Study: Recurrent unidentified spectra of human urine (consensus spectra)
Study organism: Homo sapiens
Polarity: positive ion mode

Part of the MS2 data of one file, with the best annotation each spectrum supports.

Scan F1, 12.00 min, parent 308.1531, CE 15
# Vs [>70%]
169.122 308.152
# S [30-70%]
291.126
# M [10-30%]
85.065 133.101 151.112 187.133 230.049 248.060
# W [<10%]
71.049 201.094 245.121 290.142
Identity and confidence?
The ion is C13H26NO5S+. Likely class: Carboxylic acids and derivatives. Confidence 1.00.
Annotated peaks: 71.049 = C4H7O+ | 85.065 = C5H9O+ | 133.101 = C10H13+ loss of C3H13NO5S | 151.112 = C10H15O+ loss of C3H11NO4S | 169.122 = C10H17O2+ loss of C3H9NO3S | 187.133 = C10H19O3+ loss of C3H7NO2S | 201.094 = C10H17O2S+ loss of C3H9NO3 | 245.121 = C12H21O3S+ loss of CH5NO2 | 290.142 = C13H24NO4S+ loss of H2O | 291.126 = C13H23O5S+ loss of NH3 | 308.152 = C13H26NO5S+ precursor

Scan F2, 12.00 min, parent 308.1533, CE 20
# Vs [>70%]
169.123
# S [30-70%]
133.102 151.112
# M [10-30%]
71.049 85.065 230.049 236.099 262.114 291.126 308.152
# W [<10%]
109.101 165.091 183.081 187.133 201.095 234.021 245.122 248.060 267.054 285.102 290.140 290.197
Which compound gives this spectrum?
The ion is C13H26NO5S+. Likely class: Carboxylic acids and derivatives. Confidence 1.00.
Annotated peaks: 71.049 = C4H7O+ | 85.065 = C5H9O+ | 109.101 = C8H13+ loss of C5H13NO5S | 133.102 = C10H13+ loss of C3H13NO5S | 151.112 = C10H15O+ loss of C3H11NO4S | 165.091 = C10H13O2+ loss of C3H13NO3S | 169.123 = C10H17O2+ loss of C3H9NO3S | 187.133 = C10H19O3+ loss of C3H7NO2S | 201.095 = C10H17O2S+ loss of C3H9NO3 | 245.122 = C12H21O3S+ loss of CH5NO2 | 291.126 = C13H23O5S+ loss of NH3 | 308.152 = C13H26NO5S+ precursor

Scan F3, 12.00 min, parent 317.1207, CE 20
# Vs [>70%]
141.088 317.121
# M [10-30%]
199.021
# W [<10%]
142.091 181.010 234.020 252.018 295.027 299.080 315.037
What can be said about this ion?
C12H22NaO8+; most likely C12H22O8 as [M+Na]+. No structure assigned. Confidence 0.91.
Annotated peaks: 141.088 = C6H14NaO2+ loss of C6H8O6 | 199.021 = C6H8NaO6+ loss of C6H14O2 | 317.121 = C12H22NaO8+ precursor

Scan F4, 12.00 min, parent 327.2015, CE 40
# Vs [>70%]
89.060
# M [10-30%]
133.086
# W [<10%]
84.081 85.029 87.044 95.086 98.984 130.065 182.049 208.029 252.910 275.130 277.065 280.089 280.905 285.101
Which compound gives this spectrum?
Best structure, with high confidence: heptaethylene glycol, OCCOCCOCCOCCOCCOCCOCCO (C14H30O8, [M+H]+). Likely class: Organooxygen compounds. Confidence 1.00.
Annotated peaks: 85.029 = C4H5O2+ | 87.044 = C4H7O2+ | 89.060 = C4H9O2+ | 133.086 = C6H13O3+ loss of C8H18O5
Chance of each structure for C14H30O8 [M+H]+: 1.00 heptaethylene glycol, OCCOCCOCCOCCOCCOCCOCCO | 0.00 something else

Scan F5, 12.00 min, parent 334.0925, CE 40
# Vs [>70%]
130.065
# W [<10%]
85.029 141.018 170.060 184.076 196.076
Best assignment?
Best ion formula, uncertain: C16H16NO7+. Confidence 0.82.
Annotated peaks: 85.029 = C4H5O2+ | 130.065 = C9H8N+ | 141.018 = C6H5O4+ loss of C10H11NO3 | 170.060 = C11H8NO+ loss of C5H8O6 | 184.076 = C12H10NO+ loss of C4H6O6

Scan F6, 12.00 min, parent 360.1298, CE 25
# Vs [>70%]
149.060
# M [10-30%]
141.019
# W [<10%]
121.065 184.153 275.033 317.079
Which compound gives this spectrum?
C15H22NO9+; most likely C15H18O9 as [M+NH4]+. No structure assigned. Confidence 0.95.
Annotated peaks: 121.065 = C8H9O+ | 141.019 = C6H5O4+ | 149.060 = C9H9O2+

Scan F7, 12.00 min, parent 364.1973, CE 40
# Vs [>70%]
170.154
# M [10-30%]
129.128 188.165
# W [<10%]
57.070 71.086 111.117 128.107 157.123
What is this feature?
C16H30NO8+; most likely C16H29NO8 as [M+H]+. No structure assigned. Confidence 0.92.
Annotated peaks: 57.070 = C4H9+ | 111.117 = C8H15+ | 129.128 = C8H17O+ | 157.123 = C9H17O2+ | 170.154 = C10H20NO+ loss of C6H10O7 | 188.165 = C10H22NO2+ loss of C6H8O6

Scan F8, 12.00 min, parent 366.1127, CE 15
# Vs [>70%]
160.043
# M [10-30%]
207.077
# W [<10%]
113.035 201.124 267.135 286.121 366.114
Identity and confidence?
C16H20N3O5S+; most likely C16H19N3O5S as [M+H]+. No structure assigned. Likely class: Peptidomimetics. Confidence 0.91.
Annotated peaks: 160.043 = C6H10NO2S+ | 207.077 = C10H11N2O3+ loss of C6H9NO2S | 366.114 = C16H20N3O5S+ precursor
Chance of each structure for C16H19N3O5S [M+H]+: 0.18 amoxicillin diketopiperazine, CC1(C)SC(C2NC(=O)C(c3ccc(O)cc3)NC2=O)NC1C(=O)O | 0.82 something else

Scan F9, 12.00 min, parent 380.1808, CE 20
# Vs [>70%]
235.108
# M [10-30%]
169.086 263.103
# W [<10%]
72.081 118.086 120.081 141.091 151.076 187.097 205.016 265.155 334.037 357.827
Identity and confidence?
C18H26N3O6+; most likely C18H25N3O6 as [M+H]+. No structure assigned. Likely class: Polypeptides. Confidence 0.98.
Annotated peaks: 120.081 = C8H10N+ | 141.091 = C8H13O2+ | 151.076 = C9H11O2+ | 169.086 = C9H13O3+ | 187.097 = C9H15O4+ loss of C9H11N3O2 | 235.108 = C12H15N2O3+ loss of C6H11NO3 | 263.103 = C13H15N2O4+ loss of C5H11NO2 | 265.155 = C14H21N2O3+ loss of C4H5NO3
Chance of each structure for C18H25N3O6 [M+H]+: 0.46 Asp-Phe-Val, CC(C)C(NC(=O)C(Cc1ccccc1)NC(=O)C(N)CC(=O)O)C(=O)O | 0.05 Phe-Asp-Val, CC(C)C(NC(=O)C(CC(=O)O)NC(=O)C(N)Cc1ccccc1)C(=O)O | 0.49 something else

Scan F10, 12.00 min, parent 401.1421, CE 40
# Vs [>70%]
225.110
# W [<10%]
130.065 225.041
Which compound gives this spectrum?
The ion is C16H26NaO10+. Confidence 0.91.
Annotated peaks: 225.110 = C10H18NaO4+ loss of C6H8O6

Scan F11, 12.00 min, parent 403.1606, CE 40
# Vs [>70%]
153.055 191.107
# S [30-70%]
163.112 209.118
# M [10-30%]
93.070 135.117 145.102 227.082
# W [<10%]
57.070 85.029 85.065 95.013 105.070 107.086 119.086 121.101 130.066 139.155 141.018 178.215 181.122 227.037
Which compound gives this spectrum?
C18H27O10+; most likely C18H26O10 as [M+H]+. No structure assigned. Confidence 0.92.
Annotated peaks: 57.070 = C4H9+ | 85.029 = C4H5O2+ | 85.065 = C5H9O+ | 93.070 = C7H9+ | 95.013 = C5H3O2+ | 105.070 = C8H9+ | 107.086 = C8H11+ | 119.086 = C9H11+ | 121.101 = C9H13+ | 135.117 = C10H15+ | 141.018 = C6H5O4+ | 145.102 = C11H13+ | 153.055 = C8H9O3+ | 163.112 = C11H15O+ | 181.122 = C11H17O2+ | 191.107 = C12H15O2+ | 209.118 = C12H17O3+ loss of C6H10O7

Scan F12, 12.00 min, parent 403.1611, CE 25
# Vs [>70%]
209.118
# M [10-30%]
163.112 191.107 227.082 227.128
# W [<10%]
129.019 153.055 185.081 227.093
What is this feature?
C18H27O10+; most likely C18H26O10 as [M+H]+. No structure assigned. Confidence 0.91.
Annotated peaks: 153.055 = C8H9O3+ | 163.112 = C11H15O+ | 191.107 = C12H15O2+ | 209.118 = C12H17O3+ loss of C6H10O7 | 227.128 = C12H19O4+ loss of C6H8O6

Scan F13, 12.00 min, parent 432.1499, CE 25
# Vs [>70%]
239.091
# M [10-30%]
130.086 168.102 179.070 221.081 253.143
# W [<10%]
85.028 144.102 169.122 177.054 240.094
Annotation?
C18H26NO11+; most likely C18H22O11 as [M+NH4]+. No structure assigned. Likely class: Organooxygen compounds. Confidence 0.97.
Annotated peaks: 85.028 = C4H5O2+ | 168.102 = C9H14NO2+ | 177.054 = C10H9O3+ | 179.070 = C10H11O3+ | 221.081 = C12H13O4+ | 239.091 = C12H15O5+ loss of C6H11NO6 | 253.143 = C14H21O4+ loss of C4H5NO7

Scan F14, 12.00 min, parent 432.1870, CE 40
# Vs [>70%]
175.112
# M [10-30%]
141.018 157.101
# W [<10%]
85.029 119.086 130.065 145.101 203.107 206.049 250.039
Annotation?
C19H30NO10+; most likely C19H26O10 as [M+NH4]+. No structure assigned. Confidence 0.97.
Annotated peaks: 85.029 = C4H5O2+ | 119.086 = C9H11+ | 141.018 = C6H5O4+ | 145.101 = C11H13+ | 157.101 = C12H13+ | 175.112 = C12H15O+ | 203.107 = C13H15O2+

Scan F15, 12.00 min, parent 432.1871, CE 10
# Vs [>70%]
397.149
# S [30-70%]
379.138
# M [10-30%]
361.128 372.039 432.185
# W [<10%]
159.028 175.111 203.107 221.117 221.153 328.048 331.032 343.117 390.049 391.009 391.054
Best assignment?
C19H30NO10+; most likely C19H26O10 as [M+NH4]+. No structure assigned. Confidence 0.91.
Annotated peaks: 159.028 = C6H7O5+ | 175.111 = C12H15O+ | 203.107 = C13H15O2+ | 221.117 = C13H17O3+ | 379.138 = C19H23O8+ loss of 2 H2O + NH3 | 397.149 = C19H25O9+ loss of H2O + NH3 | 432.185 = C19H30NO10+ precursor

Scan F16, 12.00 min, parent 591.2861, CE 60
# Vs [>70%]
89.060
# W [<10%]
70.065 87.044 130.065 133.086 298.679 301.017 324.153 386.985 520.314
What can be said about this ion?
The ion is C24H47O16+. This ion alone may not settle the call. Confidence 0.91.
Annotated peaks: 87.044 = C4H7O2+ | 89.060 = C4H9O2+ | 133.086 = C6H13O3+

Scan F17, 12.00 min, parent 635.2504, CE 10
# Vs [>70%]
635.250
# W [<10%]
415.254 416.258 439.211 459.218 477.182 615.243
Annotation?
C23H42F2N4O12P+ fits the precursor and fragments; [M+H]+ of C23H41F2N4O12P. Structure not assigned.
Annotated peaks: 459.218 = C17H34F2N4O6P+ loss of C6H8O6 | 615.243 = C23H41FN4O12P+ loss of HF | 635.250 = C23H42F2N4O12P+ precursor

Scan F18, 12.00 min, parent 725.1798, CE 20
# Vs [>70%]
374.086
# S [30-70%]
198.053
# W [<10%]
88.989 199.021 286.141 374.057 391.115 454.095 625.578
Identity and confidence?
The ion is C32H34N2NaO16+. Confidence 0.92.
Annotated peaks: 198.053 = C10H9NNaO2+ | 374.086 = C16H17NNaO8+

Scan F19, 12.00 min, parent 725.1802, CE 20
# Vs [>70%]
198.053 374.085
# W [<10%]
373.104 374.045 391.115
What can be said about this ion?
The ion is C32H34N2NaO16+. Confidence 0.92.
Annotated peaks: 198.053 = C10H9NNaO2+ | 374.085 = C16H17NNaO8+

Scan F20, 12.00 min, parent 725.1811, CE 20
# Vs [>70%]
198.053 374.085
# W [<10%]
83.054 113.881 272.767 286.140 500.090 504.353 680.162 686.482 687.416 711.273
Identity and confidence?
The ion is C32H34N2NaO16+. Confidence 0.92.
Annotated peaks: 198.053 = C10H9NNaO2+ | 374.085 = C16H17NNaO8+
